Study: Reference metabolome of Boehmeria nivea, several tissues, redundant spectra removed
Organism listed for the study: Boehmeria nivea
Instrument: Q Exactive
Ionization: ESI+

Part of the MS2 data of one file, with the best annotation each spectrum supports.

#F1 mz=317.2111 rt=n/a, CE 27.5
55.055 : 12 "C4H7+"
59.050 : 6 "C3H7O+"
67.055 : 49 "C5H7+"
79.055 : 10 "C6H7+"
81.071 : 28 "C6H9+"
83.086 : 7 "C6H11+"
91.055 : 15 "C7H7+"
93.070 : 18 "C7H9+"
95.050 : 24 "C6H7O+"
95.086 : 18 "C7H11+"
97.065 : 7 "C6H9O+"
105.070 : 16 "C8H9+"
107.086 : 39 "C8H11+"
109.065 : 20 "C7H9O+"
109.102 : 81 "C8H13+"
119.086 : 61 "C9H11+ (loss of C11H18O3)"
121.065 : 8 "C8H9O+ (loss of C12H20O2)"
121.101 : 9 "C9H13+ (loss of C11H16O3)"
123.081 : 26 "C8H11O+ (loss of C12H18O2)"
131.086 : 6 "C10H11+ (loss of C10H18O3)"
133.102 : 11 "C10H13+ (loss of C10H16O3)"
135.081 : 13 "C9H11O+ (loss of C11H18O2)"
137.096 : 65 "C9H13O+ (loss of C11H16O2)"
143.086 : 7 "C11H11+ (loss of C9H18O3)"
145.101 : 9 "C11H13+ (loss of C9H16O3)"
147.117 : 7 "C11H15+ (loss of C9H14O3)"
149.096 : 8 "C10H13O+ (loss of C10H16O2)"
151.075 : 56 "C9H11O2+ (loss of C11H18O)"
161.096 : 9 "C11H13O+ (loss of C9H16O2)"
171.117 : 7 "C13H15+ (loss of C7H14O3)"
189.127 : 27 "C13H17O+ (loss of C7H12O2)"
207.138 : 21 "C13H19O2+ (loss of C7H10O)"
237.149 : 6 "C14H21O3+ (loss of C6H8)"
243.137 : 10
299.202 : 14 "C20H27O2+ (loss of H2O)"
317.211 : 100 "C20H29O3+ precursor"
What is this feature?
Ion C20H29O3+, likely [M+H]+ of C20H28O3; structure open.
Ranked candidates for C20H28O3 [M+H]+: hydroxyretinoate, CC(C=CC1=C(C)C(O)CCC1(C)C)=CC=CC(C)=CC(=O)O (0.18) | CC(C=CC1=C(C)C(=O)C(O)CC1(C)C)=CC=CC(C)=CCO (0.07) | CC(C=CC=C(C)C=CC(=O)C1(C)CC(O)CC1(C)C)=CC=O (0.05) | CC(C=CC=C(C)C=CC12OC1(C)CC(O)CC2(C)C)=CC=O (in silico) (0.03) | other (0.67)

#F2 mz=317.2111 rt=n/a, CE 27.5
55.055 : 10 "C4H7+"
67.055 : 44 "C5H7+"
69.071 : 7 "C5H9+"
79.055 : 8 "C6H7+"
81.071 : 22 "C6H9+"
83.086 : 7 "C6H11+"
91.055 : 15 "C7H7+"
93.071 : 17 "C7H9+"
95.050 : 19 "C6H7O+"
95.086 : 17 "C7H11+"
97.065 : 7 "C6H9O+"
105.070 : 15 "C8H9+"
107.086 : 36 "C8H11+"
109.065 : 14 "C7H9O+"
109.102 : 71 "C8H13+"
119.086 : 49 "C9H11+ (loss of C11H18O3)"
121.101 : 8 "C9H13+ (loss of C11H16O3)"
123.081 : 21 "C8H11O+ (loss of C12H18O2)"
131.086 : 7 "C10H11+ (loss of C10H18O3)"
133.101 : 8 "C10H13+ (loss of C10H16O3)"
135.081 : 9 "C9H11O+ (loss of C11H18O2)"
137.096 : 56 "C9H13O+ (loss of C11H16O2)"
143.085 : 5 "C11H11+ (loss of C9H18O3)"
145.101 : 9 "C11H13+ (loss of C9H16O3)"
149.096 : 6 "C10H13O+ (loss of C10H16O2)"
151.075 : 49 "C9H11O2+ (loss of C11H18O)"
161.096 : 9 "C11H13O+ (loss of C9H16O2)"
163.112 : 5 "C11H15O+ (loss of C9H14O2)"
165.091 : 5 "C10H13O2+ (loss of C10H16O)"
181.086 : 5 "C10H13O3+ (loss of C10H16)"
189.128 : 21 "C13H17O+ (loss of C7H12O2)"
207.138 : 24 "C13H19O2+ (loss of C7H10O)"
237.148 : 7 "C14H21O3+ (loss of C6H8)"
243.138 : 8 "C16H19O2+ (loss of C4H10O)"
299.201 : 16 "C20H27O2+ (loss of H2O)"
317.211 : 100 "C20H29O3+ precursor"
Best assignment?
Ion C20H29O3+, likely [M+H]+ of C20H28O3; structure open.
Ranked candidates for C20H28O3 [M+H]+: hydroxyretinoate, CC(C=CC1=C(C)C(O)CCC1(C)C)=CC=CC(C)=CC(=O)O (0.18) | CC(C=CC1=C(C)C(=O)C(O)CC1(C)C)=CC=CC(C)=CCO (0.07) | CC(C=CC=C(C)C=CC(=O)C1(C)CC(O)CC1(C)C)=CC=O (0.05) | CC(C=CC=C(C)C=CC12OC1(C)CC(O)CC2(C)C)=CC=O (in silico) (0.03) | other (0.67)

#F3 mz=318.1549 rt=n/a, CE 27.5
85.029 : 9 "C4H5O2+"
110.061 : 5 "C6H8NO+"
121.065 : 5 "C8H9O+ (loss of C6H15NO6)"
126.092 : 7 "C7H12NO+ (loss of C7H12O6)"
138.091 : 19 "C8H12NO+ (loss of C6H12O6)"
156.102 : 100 "C8H14NO2+ (loss of C6H10O5)"
What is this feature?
Ion C14H24NO7+, likely [M+H]+ of C14H23NO7; structure open.

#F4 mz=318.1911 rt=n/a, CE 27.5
55.055 : 10 "C4H7+"
56.966 : 6
67.055 : 14 "C5H7+"
70.066 : 11 "C4H8N+"
79.055 : 14 "C6H7+"
81.034 : 30 "C5H5O+"
81.071 : 15 "C6H9+"
83.050 : 10 "C5H7O+"
83.086 : 11 "C6H11+"
90.056 : 68 "C3H8NO2+"
91.055 : 11 "C7H7+"
93.071 : 11 "C7H9+"
95.050 : 15 "C6H7O+"
95.086 : 9 "C7H11+"
98.976 : 6
105.070 : 10 "C8H9+"
107.086 : 9 "C8H11+"
111.081 : 6 "C7H11O+"
119.086 : 8 "C9H11+ (loss of C6H17NO6)"
121.102 : 7 "C9H13+ (loss of C6H15NO6)"
131.086 : 7 "C10H11+ (loss of C5H17NO6)"
133.102 : 8 "C10H13+ (loss of C5H15NO6)"
138.055 : 6 "C7H8NO2+ (loss of C8H20O4)"
147.117 : 8 "C11H15+ (loss of C4H13NO6)"
157.102 : 7 "C12H13+ (loss of C3H15NO6)"
175.112 : 10 "C12H15O+ (loss of C3H13NO5)"
193.123 : 36 "C12H17O2+ (loss of C3H11NO4)"
210.149 : 48 "C12H20NO2+ (loss of C3H8O4)"
211.133 : 100 "C12H19O3+ (loss of C3H9NO3)"
228.160 : 28 "C12H22NO3+ (loss of C3H6O3)"
238.144 : 6 "C13H20NO3+ (loss of C2H8O3)"
254.175 : 9 "C14H24NO3+ (loss of CH2O2 + H2O)"
256.155 : 18 "C13H22NO4+ (loss of C2H6O2)"
274.166 : 15 "C13H24NO5+ (loss of C2H4O)"
282.170 : 10
300.182 : 20 "C15H26NO5+ (loss of H2O)"
Best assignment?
Ion C15H28NO6+, likely [M+H]+ of C15H27NO6; structure open.

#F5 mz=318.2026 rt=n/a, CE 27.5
55.055 : 5 "C4H7+"
60.045 : 20 "C2H6NO+"
72.082 : 62 "C4H10N+"
85.029 : 7 "C4H5O2+"
86.097 : 22 "C5H12N+"
87.056 : 16 "C3H7N2O+"
90.056 : 5 "C3H8NO2+"
114.092 : 18 "C6H12NO+"
132.102 : 6 "C6H14NO2+ (loss of C8H14N2O3)"
138.055 : 4 "C7H8NO2+ (loss of C7H20N2O3)"
159.113 : 100 "C7H15N2O2+ (loss of C7H13NO3)"
173.129 : 12 "C8H17N2O2+ (loss of C6H11NO3)"
187.108 : 38 "C8H15N2O3+ (loss of C6H13NO2)"
201.123 : 4 "C9H17N2O3+ (loss of C5H11NO2)"
210.149 : 11 "C12H20NO2+ (loss of C2H8N2O3)"
211.133 : 8 "C12H19O3+ (loss of C2H9N3O2)"
228.160 : 9 "C12H22NO3+ (loss of C2H6N2O2)"
274.165 : 6 "C13H24NO5+ (loss of CH4N2)"
Identity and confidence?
Ion C14H28N3O5+, likely [M+H]+ of C14H27N3O5; structure open.
Ranked candidates for C14H27N3O5 [M+H]+: Ser-Val-Leu, CC(C)CC(NC(=O)C(NC(=O)C(N)CO)C(C)C)C(=O)O (0.08) | Ser-Val-Ile, CCC(C)C(NC(=O)C(NC(=O)C(N)CO)C(C)C)C(=O)O (0.05) | other (0.87)

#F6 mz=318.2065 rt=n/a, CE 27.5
55.019 : 3 "C3H3O+"
55.055 : 3 "C4H7+"
67.055 : 12 "C5H7+"
69.071 : 2 "C5H9+"
70.066 : 2 "C4H8N+"
79.055 : 14 "C6H7+"
81.034 : 2 "C5H5O+"
81.071 : 6 "C6H9+"
91.055 : 7 "C7H7+"
93.070 : 8 "C7H9+"
94.066 : 7 "C6H8N+"
95.050 : 3 "C6H7O+"
95.086 : 4 "C7H11+"
96.081 : 11 "C6H10N+"
105.070 : 4 "C8H9+"
106.066 : 2 "C7H8N+"
107.050 : 6 "C7H7O+"
107.086 : 5 "C8H11+"
108.081 : 2 "C7H10N+"
112.076 : 3 "C6H10NO+"
119.086 : 2 "C9H11+ (loss of C10H17NO3)"
120.081 : 9 "C8H10N+ (loss of C11H18O3)"
122.060 : 4 "C7H8NO+ (loss of C12H20O2)"
136.076 : 24 "C8H10NO+ (loss of C11H18O2)"
146.097 : 3 "C10H12N+ (loss of C9H16O3)"
148.076 : 11 "C9H10NO+ (loss of C10H18O2)"
149.084 : 3
150.091 : 3 "C9H12NO+ (loss of C10H16O2)"
162.092 : 2 "C10H12NO+ (loss of C9H16O2)"
163.112 : 4 "C11H15O+ (loss of C8H13NO2)"
174.092 : 2 "C11H12NO+ (loss of C8H16O2)"
272.200 : 4
282.185 : 2 "C19H24NO+ (loss of 2 H2O)"
290.211 : 2
300.196 : 37 "C19H26NO2+ (loss of H2O)"
318.206 : 100 "C19H28NO3+ precursor"
Identity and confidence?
Composition C19H28NO3+; not identified further.

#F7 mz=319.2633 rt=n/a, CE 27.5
53.039 : 4 "C4H5+"
55.055 : 16 "C4H7+"
67.055 : 44 "C5H7+"
69.071 : 19 "C5H9+"
79.055 : 76 "C6H7+"
81.071 : 49 "C6H9+"
83.086 : 9 "C6H11+"
91.055 : 29 "C7H7+"
93.070 : 100 "C7H9+"
95.050 : 5 "C6H7O+"
95.086 : 38 "C7H11+"
105.070 : 16 "C8H9+"
107.086 : 63 "C8H11+"
109.102 : 18 "C8H13+"
119.086 : 13 "C9H11+"
121.102 : 56 "C9H13+ (loss of C12H22O2)"
123.117 : 5 "C9H15+ (loss of C12H20O2)"
131.086 : 5 "C10H11+ (loss of C11H24O2)"
133.101 : 11 "C10H13+ (loss of C11H22O2)"
135.117 : 52 "C10H15+ (loss of C11H20O2)"
145.101 : 7 "C11H13+ (loss of C10H22O2)"
147.117 : 7 "C11H15+ (loss of C10H20O2)"
149.133 : 34 "C11H17+ (loss of C10H18O2)"
159.117 : 4 "C12H15+ (loss of C9H20O2)"
163.148 : 15 "C12H19+ (loss of C9H16O2)"
177.164 : 4 "C13H21+ (loss of C8H14O2)"
287.236 : 7
319.264 : 74 "C21H35O2+ precursor"
Identity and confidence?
Composition C21H35O2+; not identified further.

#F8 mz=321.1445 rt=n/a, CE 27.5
67.055 : 4 "C5H7+"
70.066 : 5 "C4H8N+"
91.055 : 5 "C7H7+"
94.066 : 10 "C6H8N+"
97.065 : 16 "C6H9O+"
108.045 : 6 "C6H6NO+"
122.060 : 87 "C7H8NO+ (loss of C9H13NO4)"
124.076 : 9 "C7H10NO+ (loss of C9H11NO4)"
136.076 : 81 "C8H10NO+ (loss of C8H11NO4)"
150.055 : 52 "C8H8NO2+ (loss of C8H13NO3)"
152.071 : 16 "C8H10NO2+ (loss of C8H11NO3)"
164.071 : 65 "C9H10NO2+ (loss of C7H11NO3)"
168.066 : 15 "C8H10NO3+ (loss of C8H11NO2)"
174.088 : 4
182.082 : 13 "C9H12NO3+ (loss of C7H9NO2)"
186.091 : 5 "C12H12NO+ (loss of C4H9NO4)"
198.091 : 4 "C13H12NO+ (loss of C3H9NO4)"
212.109 : 7 "C14H14NO+ (loss of C2H7NO4)"
215.118 : 5 "C13H15N2O+ (loss of C3H6O4)"
240.102 : 4 "C15H14NO2+ (loss of CH7NO3)"
243.114 : 7 "C14H15N2O2+ (loss of C2H6O3)"
257.129 : 10 "C15H17N2O2+ (loss of CH2O2 + H2O)"
261.125 : 4
285.123 : 100 "C16H17N2O3+ (loss of 2 H2O)"
303.134 : 17 "C16H19N2O4+ (loss of H2O)"
What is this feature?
Ion C16H21N2O5+, likely [M+H]+ of C16H20N2O5; structure open.
Ranked candidates for C16H20N2O5 [M+H]+: Cc1ncc(CO)c(Cc2nc(C)c(O)c(CO)c2CO)c1O (0.06) | CC1=C(O)C(=CO)C(CO)=CN1Cc1cnc(C)c(O)c1CO (0.04) | other (0.90)
